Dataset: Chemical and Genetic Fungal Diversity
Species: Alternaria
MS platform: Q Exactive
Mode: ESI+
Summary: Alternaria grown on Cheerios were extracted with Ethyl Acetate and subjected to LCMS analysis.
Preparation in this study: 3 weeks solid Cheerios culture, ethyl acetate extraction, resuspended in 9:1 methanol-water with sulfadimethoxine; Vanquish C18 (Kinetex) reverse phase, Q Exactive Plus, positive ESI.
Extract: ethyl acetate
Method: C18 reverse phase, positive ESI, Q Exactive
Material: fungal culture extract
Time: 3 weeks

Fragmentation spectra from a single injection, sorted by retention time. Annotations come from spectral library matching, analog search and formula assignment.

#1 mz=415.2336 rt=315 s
58.065 | 100 C3H8N+ / 86.096 | 6 C5H12N+ / 115.087 | 4 C5H11N2O+ / 119.086 | 8 / 132.081 | 9 C9H10N+ / 171.149 | 20 C9H19N2O+ / 188.070 | 4 C11H10NO2+ / 189.102 | 13 C11H13N2O+ / 199.144 | 11 C10H19N2O2+ / 210.160 | 4 C11H20N3O+
214.107 | 4 / 217.097 | 11 C12H13N2O2+ / 238.154 | 8 C12H20N3O2+ / 256.181 | 25 C16H22N3+ / 284.174 | 4 / 302.150 | 12 C16H20N3O3+ / 312.171 | 45 C18H22N3O2+ / 313.174 | 5 / 330.181 | 11 C18H24N3O3+ (C4H7NO lost) / 358.212 | 8 C20H28N3O3+ (C2H3NO lost)
415.235 | 20 precursor
Result: Putatively Tentoxin (C22H30N4O4, [M+H]+): CC(C)CC1NC(=O)C(C)N(C)C(=O)CNC(=O)C(=Cc2ccccc2)N(C)C1=O Isomers are not excluded. (Carboxylic acids and derivatives)

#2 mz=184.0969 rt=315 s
72.081 | 2 C4H10N+ / 81.070 | 2 C6H9+ / 83.049 | 2 C5H7O+ / 84.960 | 1 / 93.070 | 1 C7H9+ (C2H5NO3 lost) / 97.065 | 3 C6H9O+ (C3H5NO2 lost) / 111.080 | 2 C7H11O+ (C2H3NO2 lost) / 114.091 | 1 / 121.065 | 3 C8H9O+ (CH5NO2 lost) / 121.101 | 2
124.076 | 2 C7H10NO+ (C2H4O2 lost) / 125.023 | 1 / 125.060 | 25 C7H9O2+ (C2H5NO lost) / 126.063 | 1 / 139.075 | 34 C8H11O2+ (CH3NO lost) / 140.079 | 2 / 142.050 | 4 C6H8NO3+ (C3H6 lost) / 142.086 | 4 C7H12NO2+ (C2H2O lost) / 157.086 | 5 C8H13O3+ (HCN lost) / 166.086 | 9 C9H12NO2+ (H2O lost)
167.070 | 21 C9H11O3+ (NH3 lost) / 167.106 | 1 / 168.074 | 1 / 184.097 | 100 precursor
Result: The ion is C9H14NO3+. Estimated probability 1.00.

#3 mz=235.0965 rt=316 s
113.060 | 4 / 129.070 | 4 / 135.044 | 3 / 135.081 | 6 C9H11O+ / 149.060 | 3 / 161.096 | 17 C11H13O+ (C2H2O3 lost) / 165.091 | 5 C10H13O2+ (C3H2O2 lost) / 174.068 | 8 / 175.075 | 29 C11H11O2+ (C2H4O2 lost) / 175.111 | 3
185.060 | 15 C12H9O2+ (CH6O2 lost) / 189.091 | 34 C12H13O2+ (CH2O2 lost) / 191.070 | 23 C11H11O3+ (C2H4O lost) / 194.081 | 6 / 217.086 | 100 C13H13O3+ (H2O lost) / 218.090 | 6 / 235.096 | 64 precursor
Result: C13H15O4+; most likely C13H14O4 as [M+H]+. No structure assigned. Estimated probability 0.83.

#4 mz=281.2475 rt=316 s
55.055 | 41 C4H7+ / 57.070 | 43 C4H9+ / 67.054 | 38 C5H7+ / 69.070 | 100 C5H9+ / 71.086 | 27 C5H11+ / 81.070 | 82 C6H9+ / 83.086 | 87 C6H11+ / 93.070 | 27 C7H9+ / 95.086 | 93 C7H11+ / 97.101 | 96 C7H13+
107.086 | 34 C8H11+ / 109.101 | 69 C8H13+ / 111.117 | 48 C8H15+ / 119.086 | 28 C9H11+ / 121.101 | 40 C9H13+ / 123.117 | 35 C9H15+ / 133.101 | 35 C10H13+ / 135.117 | 37 C10H15+ / 147.117 | 31 C11H15+ / 175.149 | 24
212.972 | 50 / 226.951 | 95 / 230.983 | 29 / 240.967 | 55 / 245.082 | 29 / 245.227 | 51 C18H29+ (2 H2O lost) / 258.092 | 25 / 263.238 | 45 C18H31O+ (H2O lost)
Result: The ion is C18H33O2+. Estimated probability 1.00.

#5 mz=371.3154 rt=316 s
55.055 | 6 C4H7+ / 57.070 | 22 C4H9+ / 71.086 | 27 C5H11+ / 73.028 | 6 / 83.049 | 7 C5H7O+ / 101.060 | 47 C5H9O2+ / 111.044 | 53 C6H7O2+ / 129.055 | 73 C6H9O3+ / 147.065 | 100 C6H11O4+ / 148.069 | 6
163.036 | 4
Result: C22H42O4, seen as [M+H]+. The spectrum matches Di(2-ethylhexyl) adipate, CCCCC(CC)COC(=O)CCCCC(=O)OCC(CC)CCCC (MSI level 2). Regioisomers cannot be ruled out by MS2. Class: Lipids and lipid-like molecules > Fatty Acyls.

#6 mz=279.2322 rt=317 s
57.070 | 12 C4H9+ / 67.054 | 71 C5H7+ / 69.070 | 12 C5H9+ / 71.086 | 18 C5H11+ / 79.054 | 8 C6H7+ / 81.070 | 100 C6H9+ / 83.086 | 9 C6H11+ / 93.070 | 16 C7H9+ / 95.086 | 95 C7H11+ / 99.081 | 14 C6H11O+
107.085 | 18 C8H11+ / 109.101 | 58 C8H13+ / 121.101 | 20 C9H13+ / 123.117 | 40 C9H15+ / 131.086 | 9 C10H11+ / 135.117 | 11 C10H15+ / 137.133 | 17 C10H17+ / 147.117 | 11 C11H15+ / 149.023 | 65 / 149.132 | 12 C11H17+
173.132 | 13 / 217.086 | 18 / 219.056 | 32 / 243.065 | 13 / 243.211 | 11 C18H27+ (2 H2O lost) / 261.076 | 18 / 261.222 | 13 C18H29O+ (H2O lost) / 279.232 | 69 precursor
Result: The ion is C18H31O2+. Estimated probability 1.00.

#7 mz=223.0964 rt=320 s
58.065 | 13 / 72.937 | 7 / 75.044 | 8 C3H7O2+ / 111.044 | 7 C6H7O2+ / 113.964 | 39 / 119.049 | 15 C8H7O+ / 131.974 | 20 / 135.044 | 19 C8H7O2+ (C4H8O2 lost) / 141.959 | 37 / 145.065 | 14 C10H9O+ (C2H6O3 lost)
147.044 | 8 C9H7O2+ (C3H8O2 lost) / 149.023 | 32 C8H5O3+ (C4H10O lost) / 149.060 | 65 C9H9O2+ (C3H6O2 lost) / 154.990 | 8 / 155.975 | 12 / 159.080 | 10 C11H11O+ (CH2O2 + H2O lost) / 159.969 | 59 / 177.956 | 9 / 178.122 | 14 / 181.086 | 18 C10H13O3+ (C2H2O lost)
182.081 | 13 / 182.117 | 13 / 182.985 | 28 / 183.102 | 14 / 187.076 | 23 C12H11O2+ (2 H2O lost) / 200.972 | 18 / 205.086 | 100 C12H13O3+ (H2O lost) / 223.096 | 23 precursor
Result: C12H15O4+; most likely C12H14O4 as [M+H]+. No structure assigned. Estimated probability 0.96.

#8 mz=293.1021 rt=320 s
201.091 | 8 C13H13O2+ (C2H4O4 lost) / 211.075 | 5 C14H11O2+ (CH6O4 lost) / 213.091 | 5 C14H13O2+ (CH4O4 lost) / 229.086 | 24 C14H13O3+ (CH2O2 + H2O lost) / 231.101 | 5 C14H15O3+ (CH2O3 lost) / 239.070 | 8 C15H11O3+ (3 H2O lost) / 257.081 | 100 C15H13O4+ (2 H2O lost) / 258.084 | 8 / 275.092 | 31 C15H15O5+ (H2O lost) / 293.103 | 4 precursor
Result: [M+H]+, C15H16O6, COc1cc(O)c2c(c1)C1=CC(O)C(O)CC1(C)OC2=O, Altenuene [level 2]. (Organoheterocyclic compounds / Benzopyrans)
